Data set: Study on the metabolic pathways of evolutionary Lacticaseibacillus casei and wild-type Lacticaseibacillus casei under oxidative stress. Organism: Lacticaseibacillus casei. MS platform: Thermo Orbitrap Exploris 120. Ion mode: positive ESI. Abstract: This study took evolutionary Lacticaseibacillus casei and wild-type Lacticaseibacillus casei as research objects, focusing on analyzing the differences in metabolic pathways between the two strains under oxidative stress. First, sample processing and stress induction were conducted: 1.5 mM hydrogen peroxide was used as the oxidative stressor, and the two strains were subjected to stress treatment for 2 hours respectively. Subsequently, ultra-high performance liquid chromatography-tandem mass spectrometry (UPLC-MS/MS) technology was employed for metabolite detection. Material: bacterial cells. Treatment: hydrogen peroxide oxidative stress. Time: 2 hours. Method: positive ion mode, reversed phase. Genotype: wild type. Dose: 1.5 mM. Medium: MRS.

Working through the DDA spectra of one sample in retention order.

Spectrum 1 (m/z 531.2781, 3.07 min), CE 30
strong (>30%): 86.0601 [C4H8NO+] 171.0764 [C7H11N2O3+] 173.0921 [C7H13N2O3+] 191.1026 [C7H15N2O4+] 272.1240 [C11H18N3O5+] 343.1611 [C14H23N4O6+] 361.1719 [C14H25N4O7+]
medium (5-30%): 70.0652 [C4H8N+] 74.0601 [C3H8NO+] 86.0965 [C5H12N+] 143.0815 [C6H11N2O2+] 143.1179 [C7H15N2O+] 159.0763 [C6H11N2O3+] 189.0872 [C7H13N2O4+] 203.1028 [C8H15N2O4+] 216.0977 [C8H14N3O4+] 228.0978 [C9H14N3O4+] 230.1134 [C9H16N3O4+] 244.1291 [C10H18N3O4+] 248.1241 [C9H18N3O5+] 254.1133 [C11H16N3O4+] 414.2354 [C18H32N5O6+]
weak (<5%): 72.0809 84.0444 127.0866 129.1021 155.0815 171.1127 [C8H15N2O2+] 188.1022 226.1182 [C10H16N3O3+] 290.1346 [C11H20N3O6+] 299.1340 325.1511 329.1427 344.1648 362.1745
-> Ion C22H39N6O9+, likely [M+H]+ of C22H38N6O9; structure open. Class: Carboxylic acids and derivatives. (p = 0.97)

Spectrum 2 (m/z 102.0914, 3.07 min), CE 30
strong (>30%): 102.0913 [precursor]
medium (5-30%): 57.0699 [C4H9+ (CH3NO lost)]
weak (<5%): 41.0386 [C3H5+ (C2H7NO lost)] 43.0543 [C3H7+ (C2H5NO lost)] 60.0444 [C2H6NO+ (C3H6 lost)] 61.0073 70.0127 85.0648 [C5H9O+ (NH3 lost)]
-> The ion is C5H12NO+. Class: Fatty Acyls. (p = 1.00)

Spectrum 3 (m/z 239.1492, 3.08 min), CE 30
strong (>30%): 89.0598 [C4H9O2+]
medium (5-30%): 133.0860 [C6H13O3+]
weak (<5%): 70.0652 120.0810 177.1135
-> The ion is C10H23O6+. Class: Organooxygen compounds. (p = 1.00)

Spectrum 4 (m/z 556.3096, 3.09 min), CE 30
strong (>30%): 244.1292 [C10H18N3O4+] 301.1508 [C12H21N4O5+]
medium (5-30%): 70.0652 [C4H8N+] 72.0809 [C4H10N+] 101.0710 [C4H9N2O+] 127.0866 [C6H11N2O+] 129.1023 [C6H13N2O+] 147.0765 [C5H11N2O3+] 155.0816 [C7H11N2O2+] 157.0972 [C7H13N2O2+] 284.1244 400.2195 [C17H30N5O6+]
weak (<5%): 130.0500 211.1441 214.1186 226.1188 227.1030 254.1496 256.1657 283.1403 285.1926 313.1870
-> Ion C24H42N7O8+, likely [M+H]+ of C24H41N7O8; structure open. (p = 0.96)

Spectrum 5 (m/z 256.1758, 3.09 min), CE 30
strong (>30%): 86.0964 89.0598 [C4H9O2+] 133.0859 [C6H13O3+] 239.1491 [C10H23O6+ (NH3 lost)]
medium (5-30%): 57.0701 [C4H9+] 70.0652 72.0809 81.0699 [C6H9+] 84.0809 85.0651 [C5H9O+] 102.0916 110.0715 123.1170 [C9H15+] 129.1021 143.0941 156.0772 177.1120 [C8H17O4+ (C2H9NO2 lost)] 193.1385 202.1077 234.1769 245.1506
weak (<5%): 60.0445 62.0602 67.0542 70.0288 84.0441 120.0808 136.0752 145.0491 151.0963 157.0968 169.0969 195.1233 [C8H19O5+ (C2H7NO lost)] 227.1394 249.1008 251.1490
-> The ion is C10H26NO6+. This ion alone may not settle the call. (p = 0.98)

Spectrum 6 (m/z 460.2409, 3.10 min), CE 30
strong (>30%): 86.0600 [C4H8NO+] 171.0764 [C7H11N2O3+] 272.1240 [C11H18N3O5+] 290.1345 [C11H20N3O6+]
medium (5-30%): 70.0652 [C4H8N+] 86.0964 [C5H12N+] 143.0815 [C6H11N2O2+] 143.1179 [C7H15N2O+] 159.0764 [C6H11N2O3+] 177.0867 [C6H13N2O4+]
weak (<5%): 72.0808 120.0653 129.1024 171.1127 189.0869 291.1380
-> Ion C19H34N5O8+, likely [M+H]+ of C19H33N5O8; structure open. Class: Carboxylic acids and derivatives. (p = 0.99)

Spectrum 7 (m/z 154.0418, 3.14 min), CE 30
strong (>30%): 154.0416 [precursor]
medium (5-30%): 118.0651 [C8H8N+ (HCl lost)] 119.0729 [C8H9N+•]
weak (<5%): 91.0542 [C7H7+ (CH2ClN lost)]
-> The ion is C8H9ClN+. May be an in-source fragment. (p = 0.99)

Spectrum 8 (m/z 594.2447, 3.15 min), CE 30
strong (>30%): 138.0549 [C7H8NO2+] 202.0532 [C8H12NO3S+] 219.0797
medium (5-30%): 70.0652 [C4H8N+] 86.0964 [C5H12N+] 127.0866 [C6H11N2O+] 132.1019 [C6H14NO2+] 155.0815 [C7H11N2O2+] 227.0662 [C9H11N2O5+] 245.0767 [C9H13N2O6+] 247.1289 [C10H19N2O5+] 277.0853 284.1242 [C12H18N3O5+] 348.1226 [C13H22N3O6S+] 392.1125 [C14H22N3O8S+] 399.1511 [C16H23N4O8+] 463.1489 [C17H27N4O9S+] 530.2448 [C22H36N5O10+ (CH4OS lost)]
weak (<5%): 86.0602 102.0551 199.0713 249.0893 256.1286 259.0744 294.1454 312.1558 328.1138 358.1611 [C15H24N3O7+] 376.1715 512.2354
-> Ion C23H40N5O11S+, likely [M+H]+ of C23H39N5O11S; structure open. (p = 0.94)

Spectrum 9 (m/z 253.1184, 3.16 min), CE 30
strong (>30%): 60.0444 [C2H6NO+] 120.0808 [C8H10N+ phenylalanine immonium] 166.0862 [C9H12NO2+ (*NC(Cc1ccccc1)C(=O)O)]
medium (5-30%): 70.0652 [C4H8N+] 84.0808 [C5H10N+] 86.0964 [C5H12N+] 129.1023 [C6H13N2O+] 136.0761 [C8H10NO+] 162.0909 [C10H12NO+ (C2H5NO3 lost)] 207.1129 [C11H15N2O2+ (CH2O2 lost)]
weak (<5%): 72.0807 [C4H10N+] 87.0552 [C3H7N2O+] 88.0394 [C3H6NO2+] 110.0714 116.0704 123.1167 143.0939 156.0768 202.1071 235.1150 253.1175 [precursor]
-> Level 2: Ser-phe | C12H16N2O4 | [M+H]+ | c1ccccc1CC(NC(=O)C(N)CO)C(=O)O

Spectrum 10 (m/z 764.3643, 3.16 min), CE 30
strong (>30%): 217.1336 [C13H17N2O+] 244.1655 [C11H22N3O3+] 277.0854 488.2872 700.3669 [C34H50N7O9+ (CH4OS lost)]
medium (5-30%): 86.0601 [C4H8NO+] 127.0867 [C6H11N2O+] 129.1023 [C6H13N2O+] 147.1129 [C6H15N2O2+] 155.0816 [C7H11N2O2+] 171.0766 [C7H11N2O3+] 196.0605 213.0871 [C9H13N2O4+] 226.1550 [C11H20N3O2+] 245.1286 [C14H17N2O2+] 259.0748 260.1245 310.1404 356.1274 374.1350 391.2345 [C20H31N4O4+] 457.2061 493.2091 521.1936 571.3245 682.3566 [C34H48N7O8+ (CH6O2S lost)] 764.3732 [precursor]
weak (<5%): 84.0808 [C5H10N+] 185.0919 292.1299 379.1333 429.2141 456.2445 475.2023 610.3194 [C27H44N7O9+] 746.3578
-> Ion C35H54N7O10S+, likely [M+H]+ of C35H53N7O10S; structure open. (p = 0.91).
Ranked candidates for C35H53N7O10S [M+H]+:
  CS(=O)CCC(NC(=O)C(N)CCC(=O)O)C(=O)N1CCCC1C(=O)NC(Cc1ccccc1)C(=O)N1CCCC1C(=O)NC(CCCCN)C(=O)O (in silico) 0.23
  none of these 0.77

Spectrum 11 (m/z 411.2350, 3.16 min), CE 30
strong (>30%): 213.1233 [C10H17N2O3+]
medium (5-30%): 70.0652 [C4H8N+] 116.0707 [C5H10NO2+] 171.1493 [C9H19N2O+]
weak (<5%): 72.0808 [C4H10N+] 127.0864 155.0813 187.1076 [C8H15N2O3+] 199.1447 214.1276
-> Ion C18H31N6O5+, likely [M+H]+ of C18H30N6O5; structure open. Class: Polypeptides. (p = 0.96)

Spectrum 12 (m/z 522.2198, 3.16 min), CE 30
strong (>30%): 86.0601 [C4H8NO+] 171.0765 [C7H11N2O3+] 318.1298 [C12H20N3O7+] 319.1328
medium (5-30%): 70.0652 [C4H8N+] 86.0965 [C5H12N+] 87.0634 120.0808 [C8H10N+] 143.0816 [C6H11N2O2+] 148.0605 [C5H10NO4+] 172.0800 177.1023 [C10H13N2O+] 178.1057 205.0813 [C7H13N2O5+] 206.0840 249.0902 [C17H13O2+] 301.1220
weak (<5%): 68.0496 72.0809 74.0601 84.0809 102.0552 121.0847 129.1022 144.0853 185.0921 187.0719 187.1076 189.0874 259.0739 277.0858 [C18H13O3+] 300.1195 [C12H18N3O6+] 320.1343 328.1122 386.1575 392.1117
-> Ion C23H32N5O9+, likely [M+H]+ of C23H31N5O9; structure open. (p = 0.99)

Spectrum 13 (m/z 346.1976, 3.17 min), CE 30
strong (>30%): 72.0808 [C4H10N+] 86.0965 [C5H12N+] 199.1805 [C11H23N2O+] 201.1233 [C9H17N2O3+] 229.1183 [C10H17N2O4+]
medium (5-30%): 70.0651 [C4H8N+] 102.0550 [C4H8NO2+] 102.0913 [C5H12NO+] 118.0862 [C5H12NO2+] 183.1129 [C9H15N2O2+] 233.1491 [C10H21N2O4+] 247.1292 [C10H19N2O5+ (C5H9NO lost)]
weak (<5%): 84.0446 84.0808 120.0809 123.1168 129.1024 [C6H13N2O+] 143.1175 146.1173 187.1083 211.1083 215.1392 227.1758 [C12H23N2O2+] 233.1134 [C9H17N2O5+]
-> Ion C15H28N3O6+, likely [M+H]+ of C15H27N3O6; structure open. (p = 0.97)

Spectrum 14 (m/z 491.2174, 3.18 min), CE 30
strong (>30%): 182.0448 [C8H8NO4+] 229.1546 [C11H21N2O3+]
medium (5-30%): 70.0652 [C4H8N+] 171.0765 [C7H11N2O3+] 183.1493 [C10H19N2O+] 246.0428 [C9H12NO5S+] 263.0699
weak (<5%): 86.0964 199.0712 221.0593 230.1579 427.2194
-> The ion is C20H35N4O8S+. Class: Polypeptides. (p = 1.00)

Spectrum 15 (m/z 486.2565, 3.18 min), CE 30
strong (>30%): 70.0652 [C4H8N+] 86.0965 [C5H12N+] 127.0866 [C6H11N2O+] 155.0815 [C7H11N2O2+] 187.1077 [C8H15N2O3+] 229.1547 [C11H21N2O3+] 244.1293 [C10H18N3O4+]
medium (5-30%): 72.0809 [C4H10N+] 84.0446 [C4H6NO+] 84.0808 [C5H10N+] 86.0601 [C4H8NO+] 102.0551 [C4H8NO2+] 110.0714 [C5H8N3+] 129.0660 [C5H9N2O2+] 129.1022 [C6H13N2O+] 143.1177 [C7H15N2O+] 147.0765 [C5H11N2O3+] 171.0767 [C7H11N2O3+] 173.0921 [C7H13N2O3+] 197.1285 [C10H17N2O2+] 215.1392 [C10H19N2O3+] 225.1234 [C11H17N2O3+] 226.1188 [C10H16N3O3+] 227.1012 240.0981 [C10H14N3O4+] 241.0812 [C10H13N2O5+] 245.1089 [C5H17N4O7+] 258.1095 260.1960 [C12H26N3O3+] 486.2610 [precursor]
weak (<5%): 116.0708 [C5H10NO2+] 143.0815 147.1131 183.1491 [C10H19N2O+] 244.1627 367.1964
-> Ion C21H36N5O8+, likely [M+H]+ of C21H35N5O8; structure open. Class: Polypeptides. (p = 0.91)

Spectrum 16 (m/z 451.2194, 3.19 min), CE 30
strong (>30%): 120.0808 [C8H10N+] 219.1491 [C13H19N2O+]
medium (5-30%): 70.0652 [C4H8N+] 72.0808 [C4H10N+] 86.0964 [C5H12N+] 148.0605 [C5H10NO4+] 187.0714 [C7H11N2O4+] 205.0819 [C7H13N2O5+] 247.1440 [C14H19N2O2+]
weak (<5%): 86.0600 129.1023 130.0498 157.0970 159.0764 170.0451 220.1532 304.1525 314.1342
-> Ion C21H31N4O7+, likely [M+H]+ of C21H30N4O7; structure open. Class: Polypeptides. (p = 1.00).
Ranked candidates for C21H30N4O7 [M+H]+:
  CC(C)C(NC(=O)C(N)Cc1ccccc1)C(=O)NCC(=O)NC(CCC(=O)O)C(=O)O (in silico) 0.16
  none of these 0.84

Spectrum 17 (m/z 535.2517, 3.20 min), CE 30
strong (>30%): 86.0601 [C4H8NO+] 171.0764 [C7H11N2O3+] 242.1135 [C10H16N3O4+] 331.1612 [C13H23N4O6+]
medium (5-30%): 120.0808 [C8H10N+] 129.0659 [C5H9N2O2+] 143.0815 [C6H11N2O2+] 161.0921 [C6H13N2O3+] 177.1022 [C10H13N2O+] 214.1186 [C9H16N3O3+] 218.1136 [C8H16N3O4+] 260.1241 [C10H18N3O5+] 418.2091 [C20H28N5O5+]
weak (<5%): 70.0652 86.0964 188.1033 [C7H14N3O3+] 205.0972 285.1552 299.1349 313.1507 [C13H21N4O5+] 318.1444 332.1645
-> Ion C24H35N6O8+, likely [M+H]+ of C24H34N6O8; structure open. Class: Carboxylic acids and derivatives. (p = 0.98).
Ranked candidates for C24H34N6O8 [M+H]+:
  CC(NC(=O)C(C)NC(=O)CNC(=O)C1CC(O)CN1C(=O)C(Cc1ccccc1)NC(=O)CN)C(=O)O (in silico) 0.19
  none of these 0.81

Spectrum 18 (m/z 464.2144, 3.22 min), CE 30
strong (>30%): 86.0601 [C4H8NO+] 260.1241 [C10H18N3O5+]
medium (5-30%): 70.0652 [C4H8N+] 120.0809 [C8H10N+] 143.0816 [C6H11N2O2+] 171.0765 [C7H11N2O3+] 177.1023 [C10H13N2O+]
weak (<5%): 86.0964 147.0765 [C5H11N2O3+] 189.0872 [C7H13N2O4+] 205.0972
-> Ion C21H30N5O7+, likely [M+H]+ of C21H29N5O7; structure open. Class: Carboxylic acids and derivatives. (p = 0.99).
Ranked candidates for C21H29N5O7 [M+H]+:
  CC(NC(=O)CNC(=O)C1CC(O)CN1C(=O)C(Cc1ccccc1)NC(=O)CN)C(=O)O (in silico) 0.22
  none of these 0.78
